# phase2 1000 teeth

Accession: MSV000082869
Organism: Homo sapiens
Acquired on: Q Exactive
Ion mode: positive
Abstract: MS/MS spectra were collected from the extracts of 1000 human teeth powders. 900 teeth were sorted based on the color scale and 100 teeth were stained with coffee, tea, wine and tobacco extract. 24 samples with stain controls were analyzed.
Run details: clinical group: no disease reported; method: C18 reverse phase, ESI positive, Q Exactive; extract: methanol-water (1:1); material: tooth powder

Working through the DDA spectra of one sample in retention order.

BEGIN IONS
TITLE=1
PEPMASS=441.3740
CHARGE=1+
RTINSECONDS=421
81.070 848 C6H9+
93.070 476 C7H9+
95.085 936 C7H11+
105.070 278 C8H9+
107.085 701 C8H11+
109.101 999 C8H13+
119.085 380 C9H11+
121.101 576 C9H13+
123.117 465 C9H15+
133.101 420 C10H13+
135.117 657 C10H15+
147.117 539 C11H15+
149.132 582 C11H17+
159.117 335 C12H15+
161.132 325 C12H17+
175.148 279 C13H19+
201.164 344 C15H21+
423.362 380 C30H47O+ (H2O lost)
END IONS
Composition C30H49O2+; not identified further. Likely class: Prenol lipids.

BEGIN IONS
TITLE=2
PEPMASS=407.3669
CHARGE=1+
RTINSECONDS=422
81.070 702 C6H9+
93.070 220 C7H9+
95.085 628 C7H11+
107.085 370 C8H11+
109.101 607 C8H13+
119.085 248 C9H11+
121.101 430 C9H13+
123.117 347 C9H15+
133.101 229 C10H13+
135.117 313 C10H15+
147.117 302 C11H15+
149.132 271 C11H17+
159.117 285 C12H15+
161.132 274 C12H17+
173.132 230 C13H17+
175.148 213 C13H19+
187.148 196 C14H19+
407.367 999 C30H47+ precursor
END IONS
Composition C30H47+; not identified further.

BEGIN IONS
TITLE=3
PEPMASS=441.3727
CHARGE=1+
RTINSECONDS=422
81.070 792 C6H9+
93.070 408 C7H9+
95.085 890 C7H11+
107.085 754 C8H11+
109.101 999 C8H13+
119.085 411 C9H11+
121.101 638 C9H13+
123.117 523 C9H15+
133.101 450 C10H13+
135.117 602 C10H15+
145.101 299 C11H13+
147.117 542 C11H15+
149.133 506 C11H17+
159.117 330 C12H15+
161.132 356 C12H17+
201.164 288 C15H21+
423.363 416 C30H47O+ (H2O lost)
441.376 428 C30H49O2+ precursor
END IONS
Composition C30H49O2+; not identified further. Likely class: Prenol lipids.

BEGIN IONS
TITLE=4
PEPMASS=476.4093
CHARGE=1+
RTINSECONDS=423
81.070 783 C6H9+
93.070 479 C7H9+
95.085 858 C7H11+
105.070 395 C8H9+
107.085 874 C8H11+
109.101 999 C8H13+
119.085 497 C9H11+
121.101 717 C9H13+
123.117 418 C9H15+
125.096 286 C8H13O+
133.101 521 C10H13+
135.117 643 C10H15+
145.101 363 C11H13+
147.117 586 C11H15+
149.132 415 C11H17+
159.117 349 C12H15+
161.133 329 C12H17+
187.148 302 C14H19+
END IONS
C30H54NO3+; most likely C30H50O3 as [M+NH4]+. No structure assigned.

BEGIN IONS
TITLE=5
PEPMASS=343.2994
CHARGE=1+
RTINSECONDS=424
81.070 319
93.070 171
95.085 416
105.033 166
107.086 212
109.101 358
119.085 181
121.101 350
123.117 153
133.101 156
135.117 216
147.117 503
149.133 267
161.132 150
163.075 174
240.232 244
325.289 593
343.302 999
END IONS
Unknown.

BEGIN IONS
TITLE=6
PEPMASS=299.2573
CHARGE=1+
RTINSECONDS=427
81.070 999 C6H9+
83.086 533 C6H11+
95.085 583 C7H11+
97.101 652 C7H13+
107.086 384 C8H11+
109.101 456 C8H13+
111.117 340 C8H15+
119.086 176 C9H11+
121.101 218 C9H13+
123.117 481 C9H15+
133.101 264 C10H13+
141.127 800 C9H17O+
147.117 238 C11H15+
175.148 191
245.226 398 C18H29+ (3 H2O lost)
253.252 224
263.236 307 C18H31O+ (2 H2O lost)
299.256 354 C18H35O3+ precursor
END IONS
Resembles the [M+H]+ spectrum of FA 18:2 (m/z 281.2475); the precursor differs by +H2O. 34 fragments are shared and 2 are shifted. Ion formula C18H35O3+. Probably water added: a hydrated form, or a less dehydrated ion of the same compound; the site is not known. The link is tentative.

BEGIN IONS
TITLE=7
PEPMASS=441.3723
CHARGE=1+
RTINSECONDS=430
81.070 693 C6H9+
93.070 403 C7H9+
95.085 843 C7H11+
105.070 321 C8H9+
107.085 684 C8H11+
109.101 999 C8H13+
119.085 402 C9H11+
121.101 665 C9H13+
123.117 490 C9H15+
133.101 430 C10H13+
135.117 650 C10H15+
147.117 503 C11H15+
149.132 551 C11H17+
159.117 366 C12H15+
161.132 365 C12H17+
175.148 271 C13H19+
203.179 326 C15H23+
423.362 479 C30H47O+ (H2O lost)
END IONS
Composition C30H49O2+; not identified further. Likely class: Prenol lipids.

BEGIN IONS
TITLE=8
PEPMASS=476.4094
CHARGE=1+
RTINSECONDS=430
81.070 999 C6H9+
93.070 417 C7H9+
95.086 842 C7H11+
105.070 320 C8H9+
107.086 571 C8H11+
109.101 834 C8H13+
119.085 392 C9H11+
121.101 578 C9H13+
123.117 376 C9H15+
133.101 390 C10H13+
135.117 409 C10H15+
137.132 208 C10H17+
145.101 266 C11H13+
147.117 446 C11H15+
149.132 371 C11H17+
159.117 320 C12H15+
161.132 227 C12H17+
175.148 248 C13H19+
END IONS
C30H54NO3+; most likely C30H50O3 as [M+NH4]+. No structure assigned.

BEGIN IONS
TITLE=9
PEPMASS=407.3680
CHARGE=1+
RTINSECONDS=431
81.070 762 C6H9+
83.086 285 C6H11+
93.070 243 C7H9+
95.085 845 C7H11+
97.101 275 C7H13+
107.085 421 C8H11+
109.101 822 C8H13+
119.085 251 C9H11+
121.101 541 C9H13+
123.117 397 C9H15+
133.101 287 C10H13+
135.117 416 C10H15+
147.117 316 C11H15+
149.132 391 C11H17+
159.117 239 C12H15+
161.132 266 C12H17+
175.148 369 C13H19+
407.367 999 C30H47+ precursor
END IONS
Composition C30H47+; not identified further.

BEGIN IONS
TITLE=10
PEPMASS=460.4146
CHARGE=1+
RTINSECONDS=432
81.070 325 C6H9+
93.070 188 C7H9+
95.086 314 C7H11+
97.065 105 C6H9O+
107.086 292 C8H11+
109.101 375 C8H13+
119.086 999 C9H11+
121.101 248 C9H13+
123.117 106 C9H15+
133.101 104 C10H13+
135.080 186 C9H11O+
135.117 212 C10H15+
145.101 139 C11H13+
147.117 160 C11H15+
149.132 154 C11H17+
173.132 117 C13H17+
175.148 102 C13H19+
257.226 148 C19H29+
END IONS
C30H54NO2+; most likely C30H50O2 as [M+NH4]+. No structure assigned. Likely class: Prenol lipids.
Possible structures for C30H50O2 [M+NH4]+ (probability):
- diepoxysqualene, CC(=CCCC=C(C)CCC=C(C)CCC1OC1(C)C)CCC=C(C)CCC1OC1(C)C: 0.20
- CC(=CCCC=C(C)CCC1OC1(C)C)CCC=C(C)CCC=C(C)CCC1OC1(C)C: 0.03
- other: 0.77

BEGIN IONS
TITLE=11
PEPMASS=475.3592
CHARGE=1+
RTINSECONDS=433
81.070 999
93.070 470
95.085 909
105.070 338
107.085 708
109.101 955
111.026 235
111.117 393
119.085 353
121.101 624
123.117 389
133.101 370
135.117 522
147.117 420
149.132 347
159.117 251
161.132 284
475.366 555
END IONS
No confident match or formula.

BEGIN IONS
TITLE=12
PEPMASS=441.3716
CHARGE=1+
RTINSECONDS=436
81.070 669 C6H9+
93.070 443 C7H9+
95.085 708 C7H11+
105.070 287 C8H9+
107.085 629 C8H11+
109.101 999 C8H13+
119.085 314 C9H11+
121.101 520 C9H13+
123.117 320 C9H15+
133.101 302 C10H13+
135.117 560 C10H15+
145.101 236 C11H13+
147.117 431 C11H15+
149.132 402 C11H17+
159.117 274 C12H15+
161.132 262 C12H17+
423.362 267 C30H47O+ (H2O lost)
441.372 277 C30H49O2+ precursor
END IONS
Composition C30H49O2+; not identified further. Likely class: Prenol lipids.
Possible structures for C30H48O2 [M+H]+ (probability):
- allobetulone, CC1(C)CCC23CCC4(C)C(CCC5C6(C)CCC(=O)C(C)(C)C6CCC54C)C2C1OC3: 0.08
- Betulinaldehyde, C=C(C)C1CCC2(C=O)CCC3(C)C(CCC4C5(C)CCC(O)C(C)(C)C5CCC43C)C12: 0.04
- CC1(C)CCC23CCC4(C)C(CCC5C6(C)C(=O)CCC(C)(C)C6CCC54C)C2C1OC3: 0.04
- C=C(C=O)C1CCC2(C)CCC3(C)C(CCC4C5(C)CCC(O)C(C)(C)C5CCC43C)C12: 0.03
- other: 0.81

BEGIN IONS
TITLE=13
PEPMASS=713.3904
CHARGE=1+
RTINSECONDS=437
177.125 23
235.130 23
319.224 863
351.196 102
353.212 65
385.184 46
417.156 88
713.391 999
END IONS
Unassigned.

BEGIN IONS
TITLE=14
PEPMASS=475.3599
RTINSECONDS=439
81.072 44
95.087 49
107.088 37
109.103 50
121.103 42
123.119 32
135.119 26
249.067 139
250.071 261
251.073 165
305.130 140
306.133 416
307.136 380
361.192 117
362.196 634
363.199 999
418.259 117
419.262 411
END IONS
Unassigned.

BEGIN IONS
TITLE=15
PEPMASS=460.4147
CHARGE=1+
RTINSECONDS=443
81.070 999 C6H9+
83.086 148 C6H11+
93.070 354 C7H9+
95.085 707 C7H11+
105.070 202 C8H9+
107.085 611 C8H11+
109.101 869 C8H13+
119.085 809 C9H11+
121.101 389 C9H13+
123.117 302 C9H15+
133.101 199 C10H13+
135.117 326 C10H15+
137.132 183 C10H17+
145.101 163 C11H13+
147.117 320 C11H15+
149.132 573 C11H17+
161.132 179 C12H17+
175.148 172 C13H19+
END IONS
C30H54NO2+; most likely C30H50O2 as [M+NH4]+. No structure assigned. Likely class: Prenol lipids.
Possible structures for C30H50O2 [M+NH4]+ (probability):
- diepoxysqualene, CC(=CCCC=C(C)CCC=C(C)CCC1OC1(C)C)CCC=C(C)CCC1OC1(C)C: 0.20
- CC(=CCCC=C(C)CCC1OC1(C)C)CCC=C(C)CCC=C(C)CCC1OC1(C)C: 0.03
- other: 0.77

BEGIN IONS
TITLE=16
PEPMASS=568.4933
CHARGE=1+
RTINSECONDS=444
81.070 183 C6H9+
95.085 239 C7H11+
107.086 51 C8H11+
109.101 176 C8H13+
119.086 52 C9H11+
121.101 46 C9H13+
123.116 59 C9H15+
135.117 69 C10H15+
149.132 39
189.163 55 C14H21+
243.212 51
261.221 137 C18H29O+
279.232 999 C18H31O2+
297.243 217 C18H33O3+
END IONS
Ion formula probably C34H66NO5+.

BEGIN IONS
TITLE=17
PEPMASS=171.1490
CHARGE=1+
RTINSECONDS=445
83.086 87 C6H11+ (C3H8N2O lost)
89.071 651 C3H9N2O+ (C6H10 lost)
100.112 270 C6H14N+ (C3H5NO lost)
147.969 33
171.149 999 C9H19N2O+ precursor
END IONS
C9H19N2O+; most likely C9H18N2O as [M+H]+. No structure assigned.
Possible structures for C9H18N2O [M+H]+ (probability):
- 1-Cyclohexyl-3-ethylurea, CCNC(=O)NC1CCCCC1: 0.24
- 2-amino-N-cyclohexylpropanamide, CC(N)C(=O)NC1CCCCC1: 0.07
- other: 0.69

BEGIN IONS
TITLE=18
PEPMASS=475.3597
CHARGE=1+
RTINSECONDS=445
81.070 966 C6H9+
93.070 604 C7H9+
95.085 820 C7H11+
105.070 441 C8H9+
107.085 820 C8H11+
109.101 999 C8H13+
119.085 504 C9H11+
121.101 707 C9H13+
123.117 478 C9H15+
133.101 432 C10H13+
135.117 422 C10H15+
145.101 201 C11H13+
147.117 545 C11H15+
149.133 348 C11H17+
159.117 307 C12H15+
161.132 211 C12H17+
203.179 264 C15H23+
475.361 551 C30H51O2S+ precursor
END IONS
The ion is best explained as C30H51O2S+.

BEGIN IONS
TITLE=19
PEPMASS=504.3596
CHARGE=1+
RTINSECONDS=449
81.070 210 C6H9+
93.070 69 C7H9+
95.085 231 C7H11+
107.085 169 C8H11+
109.101 173 C8H13+
119.086 48 C9H11+
121.101 57 C9H13+
123.117 53 C9H15+
135.117 169 C10H15+
149.133 60 C11H17+
263.083 64 C14H16O3P+
264.268 80 C18H34N+
319.109 174
319.145 392 C18H24O3P+
375.170 279
375.209 999 C22H32O3P+
431.275 549
487.339 378
END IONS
Composition C30H51NO3P+; not identified further. This ion alone may not settle the call.

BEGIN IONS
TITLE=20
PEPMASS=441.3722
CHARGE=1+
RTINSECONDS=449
81.070 389 C6H9+
95.085 579 C7H11+
107.086 406 C8H11+
109.101 999 C8H13+
119.085 300 C9H11+
121.101 395 C9H13+
123.116 221 C9H15+
133.101 273 C10H13+
135.117 412 C10H15+
145.101 194 C11H13+
147.117 338 C11H15+
149.132 225 C11H17+
161.132 201 C12H17+
173.132 182 C13H17+
177.164 205 C13H21+
201.164 246 C15H21+
215.180 183 C16H23+
423.362 179 C30H47O+ (H2O lost)
END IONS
Composition C30H49O2+; not identified further. Likely class: Prenol lipids.

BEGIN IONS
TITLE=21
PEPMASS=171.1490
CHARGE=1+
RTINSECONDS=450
83.085 106 C6H11+ (C3H8N2O lost)
89.071 575 C3H9N2O+ (C6H10 lost)
91.924 21
100.112 241 C6H14N+ (C3H5NO lost)
147.969 37
171.149 999 C9H19N2O+ precursor
END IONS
C9H19N2O+; most likely C9H18N2O as [M+H]+. No structure assigned.
Possible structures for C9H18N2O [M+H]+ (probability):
- 1-Cyclohexyl-3-ethylurea, CCNC(=O)NC1CCCCC1: 0.24
- 2-amino-N-cyclohexylpropanamide, CC(N)C(=O)NC1CCCCC1: 0.07
- other: 0.69

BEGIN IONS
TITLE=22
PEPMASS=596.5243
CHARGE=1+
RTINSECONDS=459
81.070 170 C6H9+
83.086 71 C6H11+
95.086 180 C7H11+
97.101 89 C7H13+
107.086 50 C8H11+
109.101 153 C8H13+
121.101 111 C9H13+
123.117 124 C9H15+
135.117 91 C10H15+
147.117 61 C11H15+
161.132 70 C12H17+
243.210 30
261.222 158 C18H29O+
263.236 71 C18H31O+
279.232 999 C18H31O2+
282.278 32
297.241 264 C18H33O3+
551.515 59
END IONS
C36H70NO5+; most likely C36H66O5 as [M+NH4]+. No structure assigned. Likely class: Fatty Acyls.
Possible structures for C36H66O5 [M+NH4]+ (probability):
- CCCCCCC(O)CC=CCCCCCCCC(=O)OC(CC=CCCCCCCCC(=O)O)CCCCCC: 0.08
- CCCCCCC(O)CC=CCCCCCCCC(=O)OC(=O)CCCCCCCC=CCC(O)CCCCCC: 0.03
- other: 0.89

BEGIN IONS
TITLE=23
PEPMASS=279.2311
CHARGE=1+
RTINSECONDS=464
81.070 935 C6H9+
83.086 89 C6H11+
93.070 99 C7H9+
95.085 999 C7H11+
107.085 136 C8H11+
109.101 408 C8H13+
121.101 174 C9H13+
123.117 288 C9H15+
131.085 84 C10H11+
135.117 112 C10H15+
137.132 207 C10H17+
147.117 85 C11H15+
161.133 99 C12H17+
173.132 127
195.138 81 C12H19O2+ (C6H12 lost)
243.210 118 C18H27+ (2 H2O lost)
261.222 186 C18H29O+ (H2O lost)
279.231 736 C18H31O2+ precursor
END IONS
Lipid FA 18:3 (C18H30O2, [M+H]+), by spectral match.

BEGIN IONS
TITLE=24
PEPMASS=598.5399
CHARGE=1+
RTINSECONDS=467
81.069 70 C6H9+
83.086 78 C6H11+
95.085 207 C7H11+
97.101 53 C7H13+
107.085 49 C8H11+
113.096 59 C7H13O+
135.117 82 C10H15+
179.143 49 C12H19O+
217.196 112 C16H25+
263.237 80 C18H31O+
271.226 999 C16H31O3+
279.232 86 C18H31O2+
299.257 411 C18H35O3+
309.829 54
315.656 50
END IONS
C36H72NO5+; most likely C36H68O5 as [M+NH4]+. No structure assigned. Likely class: Glycerolipids.

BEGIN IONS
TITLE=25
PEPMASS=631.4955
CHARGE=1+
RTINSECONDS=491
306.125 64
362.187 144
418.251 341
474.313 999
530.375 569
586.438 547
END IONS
No confident match or formula.

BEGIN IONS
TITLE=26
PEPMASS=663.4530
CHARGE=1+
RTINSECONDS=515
327.078 237
383.140 406 C22H24O4P+
439.203 556 C26H32O4P+
495.266 999 C30H40O4P+
551.328 538 C34H48O4P+
607.391 307 C38H56O4P+ (C4H8 lost)
663.452 72 C42H64O4P+ precursor
END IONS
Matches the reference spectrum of Tris(2,4-di-tert-butylphenyl)phosphate. Formula C42H63O4P, ion [M+H]+, structure CC(C)(C)c1ccc(OP(=O)(Oc2ccc(C(C)(C)C)cc2C(C)(C)C)Oc2ccc(C(C)(C)C)cc2C(C)(C)C)c(C(C)(C)C)c1. Compound class: Organic acids and derivatives > Organic phosphoric acids and derivatives.

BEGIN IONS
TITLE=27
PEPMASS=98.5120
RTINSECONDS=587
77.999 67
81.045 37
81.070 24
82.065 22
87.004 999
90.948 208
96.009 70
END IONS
No confident match or formula.

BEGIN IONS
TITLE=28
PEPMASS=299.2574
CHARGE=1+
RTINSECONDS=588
81.070 912 C6H9+
83.086 618 C6H11+
95.085 556 C7H11+
97.101 708 C7H13+
107.085 344 C8H11+
109.101 519 C8H13+
111.117 404 C8H15+
121.101 250 C9H13+
123.117 570 C9H15+
133.101 250 C10H13+
141.127 999 C9H17O+
147.117 207 C11H15+
234.924 287
245.226 451 C18H29+ (3 H2O lost)
252.934 263
253.252 277 C17H33O+ (CH2O2 lost)
263.236 397 C18H31O+ (2 H2O lost)
299.258 412 C18H35O3+ precursor
END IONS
Composition C18H35O3+; not identified further.
